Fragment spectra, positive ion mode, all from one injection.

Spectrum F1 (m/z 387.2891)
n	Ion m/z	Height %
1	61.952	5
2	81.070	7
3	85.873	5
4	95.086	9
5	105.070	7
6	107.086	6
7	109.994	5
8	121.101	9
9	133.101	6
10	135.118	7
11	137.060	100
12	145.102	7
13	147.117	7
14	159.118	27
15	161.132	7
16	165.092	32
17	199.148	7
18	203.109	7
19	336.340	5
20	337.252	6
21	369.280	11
The ion is C25H39O3+. (p = 0.99). Observed at 6.3 min.
Assigned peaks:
- 81.070: C6H9+
- 95.086: C7H11+
- 105.070: C8H9+
- 107.086: C8H11+
- 121.101: C9H13+
- 133.101: C10H13+
- 137.060: C8H9O2+
- 145.102: C11H13+
- 147.117: C11H15+
- 159.118: C12H15+
- 161.132: C12H17+
- 165.092: C10H13O2+
- 199.148: C15H19+ (loss of C10H20O3)
- 337.252: C24H33O+ (loss of CH6O2)
- 369.280: C25H37O2+ (loss of H2O)

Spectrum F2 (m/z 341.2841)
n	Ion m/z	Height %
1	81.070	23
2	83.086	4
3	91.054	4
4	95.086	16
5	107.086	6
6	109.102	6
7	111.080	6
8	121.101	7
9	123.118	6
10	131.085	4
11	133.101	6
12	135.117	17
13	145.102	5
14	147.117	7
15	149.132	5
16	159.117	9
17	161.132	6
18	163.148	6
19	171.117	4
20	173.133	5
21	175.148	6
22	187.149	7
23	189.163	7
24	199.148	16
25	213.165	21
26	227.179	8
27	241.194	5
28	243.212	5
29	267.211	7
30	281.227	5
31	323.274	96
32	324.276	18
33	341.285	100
The ion is C24H37O+. Likely class: Steroids and steroid derivatives. (p = 1.00). Observed at 6.6 min.
Assigned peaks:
- 81.070: C6H9+
- 83.086: C6H11+
- 91.054: C7H7+
- 95.086: C7H11+
- 107.086: C8H11+
- 109.102: C8H13+
- 111.080: C7H11O+
- 121.101: C9H13+
- 123.118: C9H15+
- 131.085: C10H11+
- 133.101: C10H13+
- 135.117: C10H15+
- 145.102: C11H13+ (loss of C13H24O)
- 147.117: C11H15+ (loss of C13H22O)
- 149.132: C11H17+ (loss of C13H20O)
- 159.117: C12H15+ (loss of C12H22O)
- 161.132: C12H17+ (loss of C12H20O)
- 163.148: C12H19+ (loss of C12H18O)
- 171.117: C13H15+ (loss of C11H22O)
- 173.133: C13H17+ (loss of C11H20O)
- 175.148: C13H19+ (loss of C11H18O)
- 187.149: C14H19+ (loss of C10H18O)
- 189.163: C14H21+ (loss of C10H16O)
- 199.148: C15H19+ (loss of C9H18O)
- 213.165: C16H21+ (loss of C8H16O)
- 227.179: C17H23+ (loss of C7H14O)
- 241.194: C18H25+ (loss of C6H12O)
- 243.212: C18H27+ (loss of C6H10O)
- 267.211: C20H27+ (loss of C4H10O)
- 281.227: C21H29+ (loss of C3H8O)
- 323.274: C24H35+ (loss of H2O)
- 341.285: precursor

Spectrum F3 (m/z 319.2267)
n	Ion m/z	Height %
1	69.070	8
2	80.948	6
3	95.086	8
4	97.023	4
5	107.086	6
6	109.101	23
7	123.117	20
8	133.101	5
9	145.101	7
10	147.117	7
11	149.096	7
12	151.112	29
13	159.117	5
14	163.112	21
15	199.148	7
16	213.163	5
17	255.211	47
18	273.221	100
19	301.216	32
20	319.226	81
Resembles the [M+H-H2O]+ spectrum of 7-hydroxy-1,4a-dimethyl-9-oxo-7-propan-2-yl-2,3,4,4b,5,6,10,10a-octahydrophenanthrene-1-carboxylic acid (CC(C)C1(O)C=C2C(=O)CC3C(C)(C(=O)O)CCCC3(C)C2CC1, m/z 317.2111); the precursor differs by +H2. (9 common, 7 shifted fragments) Ion formula C20H31O3+. The formula is firmer than the structure. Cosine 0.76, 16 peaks. Observed at 6.6 min.
Assigned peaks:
- 95.086: C7H11+
- 107.086: C8H11+
- 109.101: C8H13+
- 123.117: C9H15+ (loss of C11H16O3)
- 133.101: C10H13+ (loss of C10H18O3)
- 145.101: C11H13+ (loss of C9H18O3)
- 147.117: C11H15+ (loss of C9H16O3)
- 149.096: C10H13O+ (loss of C10H18O2)
- 151.112: C10H15O+ (loss of C10H16O2)
- 159.117: C12H15+ (loss of C8H16O3)
- 163.112: C11H15O+ (loss of C9H16O2)
- 199.148: C15H19+ (loss of C5H12O3)
- 255.211: C19H27+ (loss of CH2O2 + H2O)
- 273.221: C19H29O+ (loss of CH2O2)
- 301.216: C20H29O2+ (loss of H2O)
- 319.226: precursor

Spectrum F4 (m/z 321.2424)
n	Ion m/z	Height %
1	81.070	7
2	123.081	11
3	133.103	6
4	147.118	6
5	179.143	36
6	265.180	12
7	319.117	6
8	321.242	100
The ion is C20H33O3+. (p = 1.00). Observed at 6.4 min.
Assigned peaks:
- 81.070: C6H9+
- 123.081: C8H11O+ (loss of C12H22O2)
- 147.118: C11H15+ (loss of C9H18O3)
- 179.143: C12H19O+ (loss of C8H14O2)
- 265.180: C16H25O3+ (loss of C4H8)
- 321.242: precursor

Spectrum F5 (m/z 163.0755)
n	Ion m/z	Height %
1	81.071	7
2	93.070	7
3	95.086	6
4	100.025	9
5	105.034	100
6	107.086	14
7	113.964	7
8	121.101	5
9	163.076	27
The ion is C10H11O2+. (p = 1.00). Observed at 6.6 min.
Assigned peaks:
- 81.071: C6H9+ (loss of C4H2O2)
- 93.070: C7H9+ (loss of C3H2O2)
- 105.034: C7H5O+ (loss of C3H6O)
- 107.086: C8H11+ (loss of C2O2)
- 163.076: precursor

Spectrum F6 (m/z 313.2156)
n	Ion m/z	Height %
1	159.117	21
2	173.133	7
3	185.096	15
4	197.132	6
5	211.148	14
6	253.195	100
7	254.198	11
The ion is C21H29O2+. Likely class: Prenol lipids. (p = 1.00). Observed at 6.3 min.
Assigned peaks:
- 159.117: C12H15+ (loss of C9H14O2)
- 173.133: C13H17+ (loss of C8H12O2)
- 185.096: C13H13O+ (loss of C8H16O)
- 197.132: C15H17+ (loss of C6H12O2)
- 211.148: C16H19+ (loss of C5H10O2)
- 253.195: C19H25+ (loss of C2H4O2)

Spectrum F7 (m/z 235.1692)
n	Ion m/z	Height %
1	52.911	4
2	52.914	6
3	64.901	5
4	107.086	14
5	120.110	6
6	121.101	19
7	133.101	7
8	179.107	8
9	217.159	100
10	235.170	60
The ion is C15H23O2+. (p = 1.00). Observed at 6.6 min.
Assigned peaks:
- 107.086: C8H11+ (loss of C7H12O2)
- 121.101: C9H13+ (loss of C6H10O2)
- 133.101: C10H13+ (loss of C5H10O2)
- 179.107: C11H15O2+ (loss of C4H8)
- 217.159: C15H21O+ (loss of H2O)
- 235.170: precursor

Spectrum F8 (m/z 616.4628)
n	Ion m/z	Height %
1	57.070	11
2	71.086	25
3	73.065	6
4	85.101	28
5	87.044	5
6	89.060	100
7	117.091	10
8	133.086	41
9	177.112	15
Likely formula C30H62O11 ([M+NH4]+, ion C30H66NO11+). Likely class: Organooxygen compounds. (p = 0.98). Observed at 6.3 min.
Ranked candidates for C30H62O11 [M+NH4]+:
- CCCCCCCCCCOCCOCCOCCOCCOCCOCCOCCOCCOCCOCCO, p=46%
- something else, p=54%
Assigned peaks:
- 57.070: C4H9+
- 71.086: C5H11+
- 73.065: C4H9O+
- 85.101: C6H13+
- 87.044: C4H7O2+
- 89.060: C4H9O2+
- 117.091: C6H13O2+
- 133.086: C6H13O3+
- 177.112: C8H17O4+

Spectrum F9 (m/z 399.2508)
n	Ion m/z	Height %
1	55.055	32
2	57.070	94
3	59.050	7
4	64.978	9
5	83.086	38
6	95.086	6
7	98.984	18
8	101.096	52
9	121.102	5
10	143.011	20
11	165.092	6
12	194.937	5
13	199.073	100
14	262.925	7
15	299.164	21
The ion is C18H40O7P+. Likely class: Organic phosphoric acids and derivatives. (p = 1.00). Observed at 6.5 min.
Assigned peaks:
- 55.055: C4H7+
- 57.070: C4H9+
- 59.050: C3H7O+
- 83.086: C6H11+
- 95.086: C7H11+
- 98.984: H4O4P+
- 101.096: C6H13O+
- 121.102: C9H13+
- 143.011: C2H8O5P+
- 165.092: C10H13O2+
- 199.073: C6H16O5P+

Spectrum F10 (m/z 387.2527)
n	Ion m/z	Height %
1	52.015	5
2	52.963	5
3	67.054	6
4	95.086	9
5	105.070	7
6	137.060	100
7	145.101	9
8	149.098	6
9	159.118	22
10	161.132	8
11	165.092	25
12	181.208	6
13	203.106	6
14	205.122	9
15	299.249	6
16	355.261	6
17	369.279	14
The ion is C24H35O4+. (p = 0.99). Observed at 6.3 min.
Assigned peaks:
- 67.054: C5H7+
- 95.086: C7H11+
- 105.070: C8H9+
- 137.060: C8H9O2+
- 145.101: C11H13+
- 159.118: C12H15+
- 161.132: C12H17+
- 165.092: C10H13O2+
- 203.106: C13H15O2+ (loss of C11H20O2)
- 205.122: C13H17O2+ (loss of C11H18O2)

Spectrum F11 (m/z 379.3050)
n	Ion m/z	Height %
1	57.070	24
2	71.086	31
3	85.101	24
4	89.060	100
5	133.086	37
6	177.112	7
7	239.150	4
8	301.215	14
The ion is C20H43O6+. Likely class: Organooxygen compounds. (p = 1.00). Observed at 6.3 min.
Assigned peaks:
- 57.070: C4H9+
- 71.086: C5H11+
- 85.101: C6H13+
- 89.060: C4H9O2+
- 133.086: C6H13O3+
- 177.112: C8H17O4+
- 239.150: C10H23O6+ (loss of C10H20)

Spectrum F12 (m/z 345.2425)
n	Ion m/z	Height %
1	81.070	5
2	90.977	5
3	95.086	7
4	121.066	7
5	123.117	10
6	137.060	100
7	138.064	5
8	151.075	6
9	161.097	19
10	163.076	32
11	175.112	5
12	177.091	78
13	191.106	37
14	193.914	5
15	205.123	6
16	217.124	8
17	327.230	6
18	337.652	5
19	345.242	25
The ion is C22H33O3+. (p = 1.00). Observed at 6.5 min.
Assigned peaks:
- 81.070: C6H9+
- 95.086: C7H11+
- 121.066: C8H9O+
- 123.117: C9H15+
- 137.060: C8H9O2+
- 151.075: C9H11O2+ (loss of C13H22O)
- 161.097: C11H13O+ (loss of C11H20O2)
- 163.076: C10H11O2+ (loss of C12H22O)
- 175.112: C12H15O+ (loss of C10H18O2)
- 177.091: C11H13O2+ (loss of C11H20O)
- 191.106: C12H15O2+ (loss of C10H18O)
- 205.123: C13H17O2+ (loss of C9H16O)
- 217.124: C14H17O2+ (loss of C8H16O)
- 345.242: precursor

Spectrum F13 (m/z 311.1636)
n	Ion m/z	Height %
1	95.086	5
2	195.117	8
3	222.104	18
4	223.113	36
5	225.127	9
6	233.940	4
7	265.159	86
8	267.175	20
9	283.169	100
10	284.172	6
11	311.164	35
The ion is C20H23O3+. (p = 0.97). Observed at 6.4 min.
Assigned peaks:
- 95.086: C7H11+
- 195.117: C15H15+ (loss of C5H8O3)
- 222.104: C16H14O+•
- 223.113: C16H15O+ (loss of C4H8O2)
- 225.127: C16H17O+ (loss of C4H6O2)
- 265.159: C19H21O+ (loss of CH2O2)
- 267.175: C19H23O+ (loss of CO2)
- 283.169: C19H23O2+ (loss of CO)
- 311.164: precursor

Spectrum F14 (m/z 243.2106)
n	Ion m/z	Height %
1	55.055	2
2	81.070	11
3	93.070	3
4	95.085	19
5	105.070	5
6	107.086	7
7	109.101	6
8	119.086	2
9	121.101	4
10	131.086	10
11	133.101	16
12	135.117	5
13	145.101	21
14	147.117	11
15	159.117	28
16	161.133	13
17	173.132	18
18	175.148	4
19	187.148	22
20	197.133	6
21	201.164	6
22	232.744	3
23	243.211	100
The ion is C18H27+. (p = 1.00). Observed at 6.3 min.
Assigned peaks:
- 55.055: C4H7+ (loss of C14H20)
- 81.070: C6H9+ (loss of C12H18)
- 93.070: C7H9+ (loss of C11H18)
- 95.085: C7H11+ (loss of C11H16)
- 105.070: C8H9+ (loss of C10H18)
- 107.086: C8H11+ (loss of C10H16)
- 109.101: C8H13+ (loss of C10H14)
- 119.086: C9H11+ (loss of C9H16)
- 121.101: C9H13+ (loss of C9H14)
- 131.086: C10H11+ (loss of C8H16)
- 133.101: C10H13+ (loss of C8H14)
- 135.117: C10H15+ (loss of C8H12)
- 145.101: C11H13+ (loss of C7H14)
- 147.117: C11H15+ (loss of C7H12)
- 159.117: C12H15+ (loss of C6H12)
- 161.133: C12H17+ (loss of C6H10)
- 173.132: C13H17+ (loss of C5H10)
- 175.148: C13H19+ (loss of C5H8)
- 187.148: C14H19+ (loss of C4H8)
- 201.164: C15H21+ (loss of C3H6)
- 243.211: precursor

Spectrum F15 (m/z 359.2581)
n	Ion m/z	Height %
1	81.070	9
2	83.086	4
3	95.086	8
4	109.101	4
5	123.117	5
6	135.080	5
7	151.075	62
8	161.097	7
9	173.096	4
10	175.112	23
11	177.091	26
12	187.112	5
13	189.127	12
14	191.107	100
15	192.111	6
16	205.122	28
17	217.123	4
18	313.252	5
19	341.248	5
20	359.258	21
The ion is C23H35O3+. (p = 1.00). Observed at 6.8 min.
Assigned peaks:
- 81.070: C6H9+
- 83.086: C6H11+
- 95.086: C7H11+
- 109.101: C8H13+
- 123.117: C9H15+
- 135.080: C9H11O+
- 151.075: C9H11O2+
- 161.097: C11H13O+ (loss of C12H22O2)
- 173.096: C12H13O+ (loss of C11H22O2)
- 175.112: C12H15O+ (loss of C11H20O2)
- 177.091: C11H13O2+ (loss of C12H22O)
- 187.112: C13H15O+ (loss of C10H20O2)
- 189.127: C13H17O+ (loss of C10H18O2)
- 191.107: C12H15O2+ (loss of C11H20O)
- 205.122: C13H17O2+ (loss of C10H18O)
- 217.123: C14H17O2+ (loss of C9H18O)
- 313.252: C22H33O+ (loss of CH2O2)
- 341.248: C23H33O2+ (loss of H2O)
- 359.258: precursor

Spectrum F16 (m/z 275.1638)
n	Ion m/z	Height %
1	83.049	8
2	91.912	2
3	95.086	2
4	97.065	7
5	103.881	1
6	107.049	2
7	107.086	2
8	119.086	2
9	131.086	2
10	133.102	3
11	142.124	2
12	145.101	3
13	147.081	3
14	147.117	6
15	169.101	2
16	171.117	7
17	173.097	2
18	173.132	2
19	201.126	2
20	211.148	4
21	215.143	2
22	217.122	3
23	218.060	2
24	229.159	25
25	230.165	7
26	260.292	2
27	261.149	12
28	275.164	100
The ion is C17H23O3+. (p = 0.99). Observed at 6.3 min.
Assigned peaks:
- 83.049: C5H7O+ (loss of C12H16O2)
- 95.086: C7H11+ (loss of C10H12O3)
- 97.065: C6H9O+ (loss of C11H14O2)
- 107.049: C7H7O+ (loss of C10H16O2)
- 107.086: C8H11+ (loss of C9H12O3)
- 119.086: C9H11+ (loss of C8H12O3)
- 131.086: C10H11+ (loss of C7H12O3)
- 133.102: C10H13+ (loss of C7H10O3)
- 145.101: C11H13+ (loss of C6H10O3)
- 147.081: C10H11O+ (loss of C7H12O2)
- 147.117: C11H15+ (loss of C6H8O3)
- 169.101: C13H13+ (loss of C4H10O3)
- 171.117: C13H15+ (loss of C4H8O3)
- 173.097: C12H13O+ (loss of C5H10O2)
- 173.132: C13H17+ (loss of C4H6O3)
- 211.148: C16H19+ (loss of CH2O2 + H2O)
- 215.143: C15H19O+ (loss of C2H4O2)
- 217.122: C14H17O2+ (loss of C3H6O)
- 229.159: C16H21O+ (loss of CH2O2)
- 261.149: C16H21O3+ (loss of CH2)
- 275.164: precursor

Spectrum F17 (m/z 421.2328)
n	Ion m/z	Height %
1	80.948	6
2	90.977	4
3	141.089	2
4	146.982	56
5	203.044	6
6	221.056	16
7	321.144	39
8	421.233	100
Likely formula C18H39O7P ([M+Na]+, ion C18H39NaO7P+). Likely class: Organic phosphoric acids and derivatives. (p = 1.00). Observed at 6.5 min.
Ranked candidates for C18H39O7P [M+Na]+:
- Tri(butoxyethyl)phosphate, CCCCOCCOP(=O)(OCCOCCCC)OCCOCCCC, p=17%
- something else, p=83%
Assigned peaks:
- 141.089: C6H14NaO2+
- 146.982: C2H5NaO4P+
- 203.044: C6H13NaO4P+
- 221.056: C6H15NaO5P+
- 321.144: C12H27NaO6P+ (loss of C6H12O)
- 421.233: precursor

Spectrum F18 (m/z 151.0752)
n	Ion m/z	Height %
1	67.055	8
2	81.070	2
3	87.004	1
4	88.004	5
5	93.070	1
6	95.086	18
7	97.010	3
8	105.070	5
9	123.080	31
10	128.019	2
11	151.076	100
The ion is C9H11O2+. (p = 1.00). Observed at 6.8 min.
Assigned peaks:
- 67.055: C5H7+ (loss of C4H4O2)
- 81.070: C6H9+ (loss of C3H2O2)
- 93.070: C7H9+ (loss of C2H2O2)
- 95.086: C7H11+ (loss of C2O2)
- 105.070: C8H9+ (loss of CH2O2)
- 123.080: C8H11O+ (loss of CO)
- 151.076: precursor

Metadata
Source: Rattus norvegicus
Acquired on: Q Exactive
Preparation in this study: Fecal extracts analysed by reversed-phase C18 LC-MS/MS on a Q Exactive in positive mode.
Run details: setting: chronic disruption of rhythms; material: feces; treatment: prebiotic diet
Project: ONR Primary - Rat - fecal
